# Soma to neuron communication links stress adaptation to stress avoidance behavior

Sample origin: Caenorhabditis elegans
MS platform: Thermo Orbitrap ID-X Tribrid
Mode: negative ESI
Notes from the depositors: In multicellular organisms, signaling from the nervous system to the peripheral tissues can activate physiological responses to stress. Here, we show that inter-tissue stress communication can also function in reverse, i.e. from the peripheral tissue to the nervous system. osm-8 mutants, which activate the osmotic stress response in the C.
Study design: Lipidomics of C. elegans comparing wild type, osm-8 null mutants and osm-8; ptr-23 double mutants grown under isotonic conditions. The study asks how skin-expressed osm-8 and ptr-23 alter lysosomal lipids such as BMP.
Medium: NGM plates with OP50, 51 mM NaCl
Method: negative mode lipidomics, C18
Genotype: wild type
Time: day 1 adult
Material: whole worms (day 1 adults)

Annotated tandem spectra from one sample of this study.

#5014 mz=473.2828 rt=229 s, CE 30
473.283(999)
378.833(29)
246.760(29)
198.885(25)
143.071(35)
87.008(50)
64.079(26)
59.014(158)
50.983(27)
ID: No annotation.

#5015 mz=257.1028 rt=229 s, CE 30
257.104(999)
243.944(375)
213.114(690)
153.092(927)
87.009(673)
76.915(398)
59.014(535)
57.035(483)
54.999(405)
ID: Fragment formulas: 153.092 C9H13O2-, 87.009 C3H3O3-, 59.014 C2H3O2-. The ion is C12H17O6-.

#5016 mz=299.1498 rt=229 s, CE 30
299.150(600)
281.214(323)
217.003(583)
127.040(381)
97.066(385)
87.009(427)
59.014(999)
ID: The ion is C15H23O6-. Another ion of the same compound would help confirm this.

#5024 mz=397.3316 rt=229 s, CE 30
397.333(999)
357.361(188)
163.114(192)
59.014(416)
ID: The ion is C24H45O4-.

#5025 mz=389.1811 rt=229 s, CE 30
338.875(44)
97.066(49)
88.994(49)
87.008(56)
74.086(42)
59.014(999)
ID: Fragment formulas: 97.066 C6H9O-, 87.008 C3H3O3-, 59.014 C2H3O2-. The ion is C18H29O9-.

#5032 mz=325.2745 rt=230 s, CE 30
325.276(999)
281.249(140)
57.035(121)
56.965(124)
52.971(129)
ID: Fragments: 281.249 C18H33O2-, 57.035 C3H5O-. The ion is C20H37O3-.

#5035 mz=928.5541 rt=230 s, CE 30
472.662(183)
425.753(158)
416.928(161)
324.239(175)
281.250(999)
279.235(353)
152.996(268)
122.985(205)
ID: Unassigned.

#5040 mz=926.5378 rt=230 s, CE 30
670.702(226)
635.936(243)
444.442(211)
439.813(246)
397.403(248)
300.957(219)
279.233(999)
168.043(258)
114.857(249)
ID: No annotation.

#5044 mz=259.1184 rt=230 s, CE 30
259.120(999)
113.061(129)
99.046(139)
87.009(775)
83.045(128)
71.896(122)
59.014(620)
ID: Fragment formulas: 87.009 C3H3O3-, 59.014 C2H3O2-. The ion is C12H19O6-.

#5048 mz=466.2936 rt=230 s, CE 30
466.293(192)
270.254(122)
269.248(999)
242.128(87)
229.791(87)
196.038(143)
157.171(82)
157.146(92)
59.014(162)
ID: Assigned ions: 269.248 C17H33O2-, 196.038 C5H11NO5P-, 59.014 C2H3O2-. LPE 17:0, C22H46NO7P, [M-H]-; lysophosphatidylethanolamine by its class-specific fragments.

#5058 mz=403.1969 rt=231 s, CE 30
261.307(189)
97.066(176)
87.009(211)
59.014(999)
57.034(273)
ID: Main product ions: 87.009 C3H3O3-, 59.014 C2H3O2-, 57.034 C3H5O-. The ion is C19H31O9-.

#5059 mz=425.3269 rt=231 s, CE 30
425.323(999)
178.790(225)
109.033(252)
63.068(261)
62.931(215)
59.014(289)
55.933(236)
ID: No confident match or formula.

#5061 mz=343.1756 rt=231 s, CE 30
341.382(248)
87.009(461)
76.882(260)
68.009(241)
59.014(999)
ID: Assigned ions: 87.009 C3H3O3-, 59.014 C2H3O2-. The ion is C17H27O7-.

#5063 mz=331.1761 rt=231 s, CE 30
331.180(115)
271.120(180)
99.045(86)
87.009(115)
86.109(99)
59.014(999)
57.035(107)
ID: Fragment formulas: 271.120 C13H19O6-, 87.009 C3H3O3-, 59.014 C2H3O2-. The ion is C16H27O7-.

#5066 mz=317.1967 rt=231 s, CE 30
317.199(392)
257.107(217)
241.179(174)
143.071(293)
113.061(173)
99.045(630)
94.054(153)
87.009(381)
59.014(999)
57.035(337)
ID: Main product ions: 99.045 C5H7O2-, 87.009 C3H3O3-, 59.014 C2H3O2-. The ion is C16H29O6-.

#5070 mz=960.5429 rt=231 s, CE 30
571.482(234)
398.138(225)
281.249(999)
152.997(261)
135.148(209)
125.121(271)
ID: Unassigned.

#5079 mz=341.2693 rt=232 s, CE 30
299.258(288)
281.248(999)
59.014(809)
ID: Fragments: 299.258 C18H35O3-, 281.248 C18H33O2-, 59.014 C2H3O2-. The ion is C20H37O4-. Likely class: Fatty Acyls.

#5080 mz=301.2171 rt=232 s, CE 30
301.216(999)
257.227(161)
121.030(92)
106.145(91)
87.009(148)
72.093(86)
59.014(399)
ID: Main product ions: 257.227 C19H29-, 121.030 C7H5O2-, 59.014 C2H3O2-. The ion is C20H29O2-.

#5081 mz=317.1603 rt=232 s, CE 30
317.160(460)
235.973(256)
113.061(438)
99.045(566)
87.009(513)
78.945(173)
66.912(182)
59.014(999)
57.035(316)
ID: Fragments: 113.061 C6H9O2-, 99.045 C5H7O2-, 87.009 C3H3O3-, 59.014 C2H3O2-. The ion is C15H25O7-.

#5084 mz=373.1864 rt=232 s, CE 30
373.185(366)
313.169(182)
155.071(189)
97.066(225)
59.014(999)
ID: Peaks explained: 155.071 C8H11O3-, 97.066 C6H9O-, 59.014 C2H3O2-. The ion is C18H29O8-.

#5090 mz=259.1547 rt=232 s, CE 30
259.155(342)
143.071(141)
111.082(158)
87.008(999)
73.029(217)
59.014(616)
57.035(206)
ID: Main product ions: 87.008 C3H3O3-, 73.029 C3H5O2-, 59.014 C2H3O2-. The ion is C13H23O5-.

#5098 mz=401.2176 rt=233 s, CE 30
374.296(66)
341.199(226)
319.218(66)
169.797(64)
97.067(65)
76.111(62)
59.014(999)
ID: The ion is C20H33O8-.

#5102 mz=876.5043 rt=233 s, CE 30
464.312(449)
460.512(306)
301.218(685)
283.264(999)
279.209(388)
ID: No annotation.

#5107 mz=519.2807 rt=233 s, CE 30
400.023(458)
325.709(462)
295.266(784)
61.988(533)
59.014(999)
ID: No confident match or formula.

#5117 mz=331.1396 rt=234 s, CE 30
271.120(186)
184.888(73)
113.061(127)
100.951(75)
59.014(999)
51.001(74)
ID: Peaks explained: 113.061 C6H9O2-, 59.014 C2H3O2-. The ion is C15H23O8-.

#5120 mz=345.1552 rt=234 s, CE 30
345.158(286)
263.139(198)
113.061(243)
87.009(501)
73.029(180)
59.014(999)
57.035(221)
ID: Fragments: 113.061 C6H9O2-, 87.009 C3H3O3-, 59.014 C2H3O2-. The ion is C16H25O8-.

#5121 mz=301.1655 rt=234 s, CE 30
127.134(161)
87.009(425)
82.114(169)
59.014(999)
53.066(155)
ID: Fragment formulas: 87.009 C3H3O3-, 59.014 C2H3O2-. The ion is C15H25O6-.

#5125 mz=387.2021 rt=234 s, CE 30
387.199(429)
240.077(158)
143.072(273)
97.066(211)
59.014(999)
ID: Fragments: 143.072 C7H11O3-, 97.066 C6H9O-, 59.014 C2H3O2-. The ion is C19H31O8-.

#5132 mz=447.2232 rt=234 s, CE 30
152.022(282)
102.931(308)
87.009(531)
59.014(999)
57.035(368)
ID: Fragments: 87.009 C3H3O3-, 59.014 C2H3O2-. The ion is C21H35O10-.

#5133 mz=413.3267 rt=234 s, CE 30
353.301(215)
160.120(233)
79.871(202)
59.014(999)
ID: The ion is C24H45O5-.
